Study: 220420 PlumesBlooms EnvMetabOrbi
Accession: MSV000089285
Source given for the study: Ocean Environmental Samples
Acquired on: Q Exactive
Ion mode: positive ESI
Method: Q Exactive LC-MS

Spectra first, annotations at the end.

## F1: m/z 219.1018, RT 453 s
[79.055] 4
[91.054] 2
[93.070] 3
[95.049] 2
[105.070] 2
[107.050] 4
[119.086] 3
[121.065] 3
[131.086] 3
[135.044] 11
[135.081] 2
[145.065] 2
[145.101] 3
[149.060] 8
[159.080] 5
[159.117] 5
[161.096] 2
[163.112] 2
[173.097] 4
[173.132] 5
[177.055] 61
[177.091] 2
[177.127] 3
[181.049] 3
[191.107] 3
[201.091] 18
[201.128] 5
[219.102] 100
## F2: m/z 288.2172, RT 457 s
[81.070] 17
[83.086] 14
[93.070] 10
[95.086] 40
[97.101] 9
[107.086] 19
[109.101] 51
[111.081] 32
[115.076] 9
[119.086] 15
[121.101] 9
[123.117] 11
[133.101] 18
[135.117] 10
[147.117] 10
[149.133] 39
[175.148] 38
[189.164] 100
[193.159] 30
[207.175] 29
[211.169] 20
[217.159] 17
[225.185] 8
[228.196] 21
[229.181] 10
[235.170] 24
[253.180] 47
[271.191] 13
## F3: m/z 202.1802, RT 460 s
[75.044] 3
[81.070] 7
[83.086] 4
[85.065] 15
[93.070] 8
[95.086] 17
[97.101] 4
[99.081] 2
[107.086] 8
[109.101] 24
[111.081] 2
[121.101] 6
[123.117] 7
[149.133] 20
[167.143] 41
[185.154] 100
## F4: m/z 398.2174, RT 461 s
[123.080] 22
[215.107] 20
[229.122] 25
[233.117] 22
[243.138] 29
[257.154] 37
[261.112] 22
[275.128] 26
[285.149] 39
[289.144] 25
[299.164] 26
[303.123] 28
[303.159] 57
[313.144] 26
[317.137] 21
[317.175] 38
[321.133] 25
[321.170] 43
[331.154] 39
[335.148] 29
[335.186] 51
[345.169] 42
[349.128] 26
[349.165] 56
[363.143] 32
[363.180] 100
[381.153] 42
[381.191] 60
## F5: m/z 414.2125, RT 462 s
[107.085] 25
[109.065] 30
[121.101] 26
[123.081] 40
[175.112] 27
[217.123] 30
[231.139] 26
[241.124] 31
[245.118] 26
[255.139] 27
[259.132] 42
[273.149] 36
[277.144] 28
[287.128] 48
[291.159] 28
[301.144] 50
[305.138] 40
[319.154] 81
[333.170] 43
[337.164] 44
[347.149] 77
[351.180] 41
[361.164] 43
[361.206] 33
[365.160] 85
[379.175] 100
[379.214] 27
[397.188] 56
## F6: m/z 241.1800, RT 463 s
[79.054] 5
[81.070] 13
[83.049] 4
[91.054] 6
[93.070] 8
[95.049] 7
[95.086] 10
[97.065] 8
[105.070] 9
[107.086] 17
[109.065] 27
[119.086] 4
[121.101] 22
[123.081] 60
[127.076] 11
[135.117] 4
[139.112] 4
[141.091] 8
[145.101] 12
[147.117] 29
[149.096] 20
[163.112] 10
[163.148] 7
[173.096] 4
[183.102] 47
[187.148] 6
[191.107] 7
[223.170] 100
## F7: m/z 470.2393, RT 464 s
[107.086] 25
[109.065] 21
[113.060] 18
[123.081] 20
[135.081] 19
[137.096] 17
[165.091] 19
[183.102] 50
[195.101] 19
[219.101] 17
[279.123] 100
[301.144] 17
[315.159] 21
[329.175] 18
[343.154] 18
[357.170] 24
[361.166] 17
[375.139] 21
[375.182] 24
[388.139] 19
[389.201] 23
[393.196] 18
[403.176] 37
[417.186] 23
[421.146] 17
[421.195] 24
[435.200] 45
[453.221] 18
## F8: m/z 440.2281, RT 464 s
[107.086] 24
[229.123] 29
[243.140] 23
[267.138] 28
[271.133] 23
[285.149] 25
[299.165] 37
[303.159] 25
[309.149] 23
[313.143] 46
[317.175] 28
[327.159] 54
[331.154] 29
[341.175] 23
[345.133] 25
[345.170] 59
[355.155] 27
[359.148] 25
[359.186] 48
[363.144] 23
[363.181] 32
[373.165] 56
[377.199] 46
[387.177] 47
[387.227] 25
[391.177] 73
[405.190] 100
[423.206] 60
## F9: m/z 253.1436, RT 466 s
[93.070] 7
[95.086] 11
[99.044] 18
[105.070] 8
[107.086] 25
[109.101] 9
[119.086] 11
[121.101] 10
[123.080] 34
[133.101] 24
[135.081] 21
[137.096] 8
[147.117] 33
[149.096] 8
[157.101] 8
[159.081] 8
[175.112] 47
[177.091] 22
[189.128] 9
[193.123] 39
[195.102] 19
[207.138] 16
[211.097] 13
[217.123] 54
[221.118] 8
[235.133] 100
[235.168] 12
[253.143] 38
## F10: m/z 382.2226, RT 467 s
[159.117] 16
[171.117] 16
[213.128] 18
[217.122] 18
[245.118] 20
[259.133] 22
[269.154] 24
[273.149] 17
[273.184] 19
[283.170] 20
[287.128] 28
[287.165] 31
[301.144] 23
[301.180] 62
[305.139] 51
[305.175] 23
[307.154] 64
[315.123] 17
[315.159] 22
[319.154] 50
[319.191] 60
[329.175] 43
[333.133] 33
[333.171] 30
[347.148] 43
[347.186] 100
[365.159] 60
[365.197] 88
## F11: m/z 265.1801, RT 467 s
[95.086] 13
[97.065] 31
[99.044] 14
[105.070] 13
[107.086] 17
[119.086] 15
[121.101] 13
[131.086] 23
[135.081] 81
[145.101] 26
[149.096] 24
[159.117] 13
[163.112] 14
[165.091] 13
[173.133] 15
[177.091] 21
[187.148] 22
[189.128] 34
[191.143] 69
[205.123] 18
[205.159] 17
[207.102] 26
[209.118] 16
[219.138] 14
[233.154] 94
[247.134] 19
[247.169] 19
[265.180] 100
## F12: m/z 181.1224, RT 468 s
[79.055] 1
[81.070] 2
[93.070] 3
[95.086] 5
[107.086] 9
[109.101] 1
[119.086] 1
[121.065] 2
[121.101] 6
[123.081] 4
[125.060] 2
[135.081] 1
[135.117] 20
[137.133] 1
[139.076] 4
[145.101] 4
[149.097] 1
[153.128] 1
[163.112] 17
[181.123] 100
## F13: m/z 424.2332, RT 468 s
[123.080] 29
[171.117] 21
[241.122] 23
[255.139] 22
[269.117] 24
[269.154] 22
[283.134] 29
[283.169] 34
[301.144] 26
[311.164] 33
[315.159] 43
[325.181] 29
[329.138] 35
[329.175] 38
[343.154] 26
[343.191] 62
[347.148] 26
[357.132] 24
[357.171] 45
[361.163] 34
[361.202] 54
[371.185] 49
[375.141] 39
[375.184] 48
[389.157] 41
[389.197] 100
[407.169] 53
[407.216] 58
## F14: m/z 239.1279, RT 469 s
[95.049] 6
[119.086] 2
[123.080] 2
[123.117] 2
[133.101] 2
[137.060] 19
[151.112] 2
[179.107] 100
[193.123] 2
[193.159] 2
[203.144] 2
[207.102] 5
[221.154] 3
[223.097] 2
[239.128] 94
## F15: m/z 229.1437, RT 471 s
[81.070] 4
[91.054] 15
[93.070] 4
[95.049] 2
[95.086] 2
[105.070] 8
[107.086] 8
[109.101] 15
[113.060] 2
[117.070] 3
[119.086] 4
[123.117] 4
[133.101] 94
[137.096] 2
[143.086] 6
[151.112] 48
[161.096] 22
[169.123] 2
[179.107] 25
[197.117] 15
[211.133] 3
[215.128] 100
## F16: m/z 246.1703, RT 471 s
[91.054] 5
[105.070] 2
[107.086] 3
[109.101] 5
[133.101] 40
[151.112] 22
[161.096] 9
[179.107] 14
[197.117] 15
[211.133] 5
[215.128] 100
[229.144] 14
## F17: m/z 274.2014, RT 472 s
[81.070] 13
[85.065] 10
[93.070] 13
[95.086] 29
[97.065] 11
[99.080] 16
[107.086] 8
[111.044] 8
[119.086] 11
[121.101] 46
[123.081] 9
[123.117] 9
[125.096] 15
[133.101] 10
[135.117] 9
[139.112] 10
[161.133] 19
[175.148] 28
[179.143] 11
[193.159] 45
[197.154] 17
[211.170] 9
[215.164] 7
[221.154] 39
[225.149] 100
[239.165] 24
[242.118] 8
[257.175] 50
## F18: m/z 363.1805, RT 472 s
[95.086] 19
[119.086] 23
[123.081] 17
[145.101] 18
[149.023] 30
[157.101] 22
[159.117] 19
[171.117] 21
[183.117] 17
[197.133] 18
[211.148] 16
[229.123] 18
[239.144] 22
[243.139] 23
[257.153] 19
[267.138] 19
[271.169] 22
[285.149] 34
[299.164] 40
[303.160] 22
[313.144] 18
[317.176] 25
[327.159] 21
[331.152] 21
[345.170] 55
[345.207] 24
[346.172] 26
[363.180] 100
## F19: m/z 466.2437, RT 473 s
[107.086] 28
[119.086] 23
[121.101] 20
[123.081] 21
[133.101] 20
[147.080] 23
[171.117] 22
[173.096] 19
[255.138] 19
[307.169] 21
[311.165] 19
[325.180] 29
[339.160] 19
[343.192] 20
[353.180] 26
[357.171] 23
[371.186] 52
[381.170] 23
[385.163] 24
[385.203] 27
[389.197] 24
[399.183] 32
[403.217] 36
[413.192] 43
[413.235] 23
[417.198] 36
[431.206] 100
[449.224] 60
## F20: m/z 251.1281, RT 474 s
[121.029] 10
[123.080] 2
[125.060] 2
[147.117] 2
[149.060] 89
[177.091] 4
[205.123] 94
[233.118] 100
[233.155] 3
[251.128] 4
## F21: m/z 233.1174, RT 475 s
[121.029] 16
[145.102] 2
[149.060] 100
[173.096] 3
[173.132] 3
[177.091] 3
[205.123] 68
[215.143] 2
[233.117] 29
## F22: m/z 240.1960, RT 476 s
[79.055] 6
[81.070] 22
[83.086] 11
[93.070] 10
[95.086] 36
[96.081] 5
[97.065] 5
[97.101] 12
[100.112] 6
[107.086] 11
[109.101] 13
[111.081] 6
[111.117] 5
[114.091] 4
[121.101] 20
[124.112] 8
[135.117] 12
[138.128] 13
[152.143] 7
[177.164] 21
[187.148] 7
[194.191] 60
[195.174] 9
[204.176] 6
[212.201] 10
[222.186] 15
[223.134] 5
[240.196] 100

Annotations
F1 (219.1018): Composition C13H15O3+; not identified further.
Assigned peaks: 79.055: C6H7+; 93.070: C7H9+; 107.050: C7H7O+; 119.086: C9H11+; 121.065: C8H9O+; 131.086: C10H11+; 135.044: C8H7O2+; 145.101: C11H13+; 149.060: C9H9O2+; 159.080: C11H11O+; 173.097: C12H13O+; 177.055: C10H9O3+; 191.107: C12H15O2+; 201.091: C13H13O2+; 219.102: C13H15O3+ (precursor)
F2 (288.2172): Composition C15H30NO4+; not identified further.
Assigned peaks: 81.070: C6H9+; 83.086: C6H11+; 93.070: C7H9+; 95.086: C7H11+; 97.101: C7H13+; 107.086: C8H11+; 109.101: C8H13+; 111.081: C7H11O+; 115.076: C6H11O2+; 119.086: C9H11+; 121.101: C9H13+; 123.117: C9H15+; 133.101: C10H13+; 135.117: C10H15+; 147.117: C11H15+; 149.133: C11H17+; 175.148: C13H19+; 189.164: C14H21+; 193.159: C13H21O+; 207.175: C14H23O+; 211.169: C13H23O2+; 217.159: C15H21O+; 225.185: C14H25O2+; 228.196: C13H26NO2+; 229.181: C13H25O3+; 235.170: C15H23O2+; 253.180: C15H25O3+; 271.191: C15H27O4+
F3 (202.1802): Composition C11H24NO2+; not identified further.
Assigned peaks: 81.070: C6H9+; 85.065: C5H9O+; 93.070: C7H9+; 95.086: C7H11+; 107.086: C8H11+; 109.101: C8H13+; 121.101: C9H13+; 123.117: C9H15+; 149.133: C11H17+; 167.143: C11H19O+; 185.154: C11H21O2+
F4 (398.2174): Ion C20H32NO7+, likely [M+NH4]+ of C20H28O7; structure open.
Assigned peaks: 123.080: C8H11O+; 215.107: C14H15O2+; 233.117: C14H17O3+; 257.154: C17H21O2+; 285.149: C18H21O3+; 289.144: C17H21O4+; 299.164: C19H23O3+; 303.123: C17H19O5+; 303.159: C18H23O4+; 313.144: C19H21O4+; 317.175: C19H25O4+; 321.133: C17H21O6+; 321.170: C18H25O5+; 331.154: C19H23O5+; 335.148: C18H23O6+; 335.186: C19H27O5+; 345.169: C20H25O5+; 349.165: C19H25O6+; 363.180: C20H27O6+; 381.191: C20H29O7+
F5 (414.2125): Ion C20H32NO8+, likely [M+NH4]+ of C20H28O8; structure open.
Assigned peaks: 107.085: C8H11+; 109.065: C7H9O+; 121.101: C9H13+; 123.081: C8H11O+; 175.112: C12H15O+; 217.123: C14H17O2+; 231.139: C15H19O2+; 255.139: C17H19O2+; 273.149: C17H21O3+; 277.144: C16H21O4+; 287.128: C17H19O4+; 291.159: C17H23O4+; 301.144: C18H21O4+; 305.138: C17H21O5+; 319.154: C18H23O5+; 333.170: C19H25O5+; 337.164: C18H25O6+; 347.149: C19H23O6+; 351.180: C19H27O6+; 365.160: C19H25O7+; 379.175: C20H27O7+
F6 (241.1800): Composition C14H25O3+; not identified further.
Assigned peaks: 79.054: C6H7+; 81.070: C6H9+; 91.054: C7H7+; 93.070: C7H9+; 95.049: C6H7O+; 95.086: C7H11+; 97.065: C6H9O+; 105.070: C8H9+; 107.086: C8H11+; 109.065: C7H9O+; 121.101: C9H13+; 123.081: C8H11O+; 127.076: C7H11O2+; 135.117: C10H15+; 141.091: C8H13O2+; 145.101: C11H13+; 147.117: C11H15+; 163.112: C11H15O+; 163.148: C12H19+; 183.102: C10H15O3+; 187.148: C14H19+; 223.170: C14H23O2+
F7 (470.2393): Ion C23H36NO9+, likely [M+NH4]+ of C23H32O9; structure open.
Assigned peaks: 107.086: C8H11+; 109.065: C7H9O+; 113.060: C6H9O2+; 123.081: C8H11O+; 135.081: C9H11O+; 137.096: C9H13O+; 165.091: C10H13O2+; 183.102: C10H15O3+; 195.101: C11H15O3+; 219.101: C13H15O3+; 279.123: C15H19O5+; 329.175: C20H25O4+; 343.154: C20H23O5+; 357.170: C21H25O5+; 361.166: C20H25O6+; 403.176: C22H27O7+
F8 (440.2281): Composition C22H34NO8+; not identified further.
Assigned peaks: 107.086: C8H11+; 229.123: C15H17O2+; 299.165: C19H23O3+; 303.159: C18H23O4+; 309.149: C20H21O3+; 313.143: C19H21O4+; 317.175: C19H25O4+; 327.159: C20H23O4+; 331.154: C19H23O5+; 341.175: C21H25O4+; 345.133: C19H21O6+; 345.170: C20H25O5+; 355.155: C21H23O5+; 359.186: C21H27O5+; 363.144: C19H23O7+; 363.181: C20H27O6+; 373.165: C21H25O6+; 387.227: C19H33NO7+•; 405.190: C22H29O7+
F9 (253.1436): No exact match. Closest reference: artemisinin, CC1CCC2C(C)C(=O)OC3OC4(C)CCC1C32OO4 ([M+H-H2O]+ 265.1434), shifted by -12.0000 (-C). That gives C14H21O4+. The formula is firmer than the structure.
Assigned peaks: 93.070: C7H9+; 95.086: C7H11+; 99.044: C5H7O2+; 105.070: C8H9+; 107.086: C8H11+; 109.101: C8H13+; 119.086: C9H11+; 121.101: C9H13+; 123.080: C8H11O+; 133.101: C10H13+; 135.081: C9H11O+; 137.096: C9H13O+; 147.117: C11H15+; 149.096: C10H13O+; 159.081: C11H11O+; 175.112: C12H15O+; 177.091: C11H13O2+; 189.128: C13H17O+; 193.123: C12H17O2+; 195.102: C11H15O3+; 207.138: C13H19O2+; 217.123: C14H17O2+; 235.133: C14H19O3+; 253.143: C14H21O4+ (precursor)
F10 (382.2226): Ion C20H32NO6+, likely [M+NH4]+ of C20H28O6; structure open.
Assigned peaks: 159.117: C12H15+; 171.117: C13H15+; 217.122: C14H17O2+; 269.154: C18H21O2+; 273.149: C17H21O3+; 283.170: C19H23O2+; 287.128: C17H19O4+; 287.165: C18H23O3+; 301.144: C18H21O4+; 301.180: C19H25O3+; 305.139: C17H21O5+; 305.175: C18H25O4+; 307.154: C17H23O5+; 315.159: C19H23O4+; 319.154: C18H23O5+; 319.191: C19H27O4+; 329.175: C20H25O4+; 333.171: C19H25O5+; 347.186: C20H27O5+; 365.197: C20H29O6+
F11 (265.1801): Ion C16H25O3+, likely [M+H]+ of C16H24O3; structure open.
Assigned peaks: 95.086: C7H11+; 97.065: C6H9O+; 99.044: C5H7O2+; 105.070: C8H9+; 107.086: C8H11+; 119.086: C9H11+; 121.101: C9H13+; 131.086: C10H11+; 135.081: C9H11O+; 145.101: C11H13+; 149.096: C10H13O+; 159.117: C12H15+; 163.112: C11H15O+; 165.091: C10H13O2+; 173.133: C13H17+; 177.091: C11H13O2+; 187.148: C14H19+; 189.128: C13H17O+; 191.143: C13H19O+; 205.123: C13H17O2+; 205.159: C14H21O+; 207.102: C12H15O3+; 209.118: C12H17O3+; 219.138: C14H19O2+; 233.154: C15H21O2+; 247.169: C16H23O2+; 265.180: C16H25O3+ (precursor)
F12 (181.1224): Neutral formula C11H16O2 ([M+H]+); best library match Dihydroactinidiolide, SMILES CC1(C)CCCC2(C)OC(=O)C=C12. Compound class: Organoheterocyclic compounds > Benzofurans.
Assigned peaks: 81.070: C6H9+; 93.070: C7H9+; 95.086: C7H11+; 107.086: C8H11+; 109.101: C8H13+; 119.086: C9H11+; 121.101: C9H13+; 123.081: C8H11O+; 125.060: C7H9O2+; 135.117: C10H15+; 137.133: C10H17+; 139.076: C8H11O2+; 145.101: C11H13+; 153.128: C10H17O+; 163.112: C11H15O+; 181.123: C11H17O2+ (precursor)
F13 (424.2332): Ion C22H34NO7+, likely [M+NH4]+ of C22H30O7; structure open.
Assigned peaks: 123.080: C8H11O+; 171.117: C13H15+; 283.169: C19H23O2+; 311.164: C20H23O3+; 315.159: C19H23O4+; 325.181: C21H25O3+; 329.138: C19H21O5+; 329.175: C20H25O4+; 343.154: C20H23O5+; 343.191: C21H27O4+; 347.148: C19H23O6+; 357.171: C21H25O5+; 361.202: C21H29O5+; 371.185: C22H27O5+; 389.197: C22H29O6+
F14 (239.1279): Ion C13H19O4+, likely [M+H]+ of C13H18O4; structure open.
Assigned peaks: 95.049: C6H7O+; 137.060: C8H9O2+; 179.107: C11H15O2+; 207.102: C12H15O3+; 239.128: C13H19O4+ (precursor)
F15 (229.1437): Ion C12H21O4+, likely [M+H]+ of C12H20O4; structure open.
Assigned peaks: 81.070: C6H9+; 91.054: C7H7+; 105.070: C8H9+; 107.086: C8H11+; 109.101: C8H13+; 119.086: C9H11+; 133.101: C10H13+; 143.086: C11H11+; 151.112: C10H15O+; 161.096: C11H13O+; 179.107: C11H15O2+; 197.117: C11H17O3+; 215.128: C11H19O4+
F16 (246.1703): Composition C12H24NO4+; not identified further.
Assigned peaks: 91.054: C7H7+; 109.101: C8H13+; 133.101: C10H13+; 151.112: C10H15O+; 161.096: C11H13O+; 179.107: C11H15O2+; 197.117: C11H17O3+; 211.133: C12H19O3+; 215.128: C11H19O4+; 229.144: C12H21O4+
F17 (274.2014): Composition C14H28NO4+; not identified further.
Assigned peaks: 81.070: C6H9+; 85.065: C5H9O+; 93.070: C7H9+; 95.086: C7H11+; 97.065: C6H9O+; 99.080: C6H11O+; 107.086: C8H11+; 111.044: C6H7O2+; 119.086: C9H11+; 121.101: C9H13+; 123.081: C8H11O+; 123.117: C9H15+; 125.096: C8H13O+; 133.101: C10H13+; 135.117: C10H15+; 139.112: C9H15O+; 161.133: C12H17+; 175.148: C13H19+; 179.143: C12H19O+; 193.159: C13H21O+; 197.154: C12H21O2+; 211.170: C13H23O2+; 215.164: C12H23O3+; 221.154: C14H21O2+; 225.149: C13H21O3+; 239.165: C14H23O3+; 257.175: C14H25O4+
F18 (363.1805): Composition C20H27O6+; not identified further.
Assigned peaks: 95.086: C7H11+; 119.086: C9H11+; 123.081: C8H11O+; 145.101: C11H13+; 149.023: C8H5O3+; 157.101: C12H13+; 159.117: C12H15+; 171.117: C13H15+; 183.117: C14H15+; 197.133: C15H17+; 211.148: C16H19+; 229.123: C15H17O2+; 239.144: C17H19O+; 243.139: C16H19O2+; 257.153: C17H21O2+; 267.138: C18H19O2+; 285.149: C18H21O3+; 299.164: C19H23O3+; 303.160: C18H23O4+; 313.144: C19H21O4+; 317.176: C19H25O4+; 327.159: C20H23O4+; 345.170: C20H25O5+; 363.180: C20H27O6+ (precursor)
F19 (466.2437): Ion C24H36NO8+, likely [M+NH4]+ of C24H32O8; structure open.
Assigned peaks: 107.086: C8H11+; 119.086: C9H11+; 121.101: C9H13+; 123.081: C8H11O+; 133.101: C10H13+; 147.080: C10H11O+; 171.117: C13H15+; 173.096: C12H13O+; 255.138: C17H19O2+; 307.169: C21H23O2+; 325.180: C21H25O3+; 339.160: C21H23O4+; 343.192: C21H27O4+; 357.171: C21H25O5+; 371.186: C22H27O5+; 381.170: C23H25O5+; 389.197: C22H29O6+; 431.206: C24H31O7+
F20 (251.1281): Ion C14H19O4+, likely [M+H]+ of C14H18O4; structure open. Class: Organooxygen compounds.
Assigned peaks: 121.029: C7H5O2+; 149.060: C9H9O2+; 205.123: C13H17O2+; 233.118: C14H17O3+; 251.128: C14H19O4+ (precursor)
Possible structures for C14H18O4 [M+H]+ (probability): 0.22 5-(4-ethoxyphenyl)-3-methyl-5-oxopentanoic acid, CCOc1ccc(C(=O)CC(C)CC(=O)O)cc1; 0.17 6-(4-ethoxyphenyl)-6-oxohexanoic acid, CCOc1ccc(C(=O)CCCCC(=O)O)cc1; 0.61 none of these
F21 (233.1174): Composition C14H17O3+; not identified further. Class: Organooxygen compounds.
Assigned peaks: 121.029: C7H5O2+; 149.060: C9H9O2+; 205.123: C13H17O2+; 233.117: C14H17O3+ (precursor)
F22 (240.1960): Composition C14H26NO2+; not identified further.
Assigned peaks: 79.055: C6H7+; 81.070: C6H9+; 83.086: C6H11+; 93.070: C7H9+; 95.086: C7H11+; 96.081: C6H10N+; 97.065: C6H9O+; 97.101: C7H13+; 100.112: C6H14N+; 107.086: C8H11+; 109.101: C8H13+; 111.081: C7H11O+; 111.117: C8H15+; 114.091: C6H12NO+; 121.101: C9H13+; 124.112: C8H14N+; 135.117: C10H15+; 138.128: C9H16N+; 152.143: C10H18N+; 177.164: C13H21+; 187.148: C14H19+; 194.191: C13H24N+; 195.174: C13H23O+; 204.176: C14H22N+; 212.201: C13H26NO+; 222.186: C14H24NO+; 240.196: C14H26NO2+ (precursor)
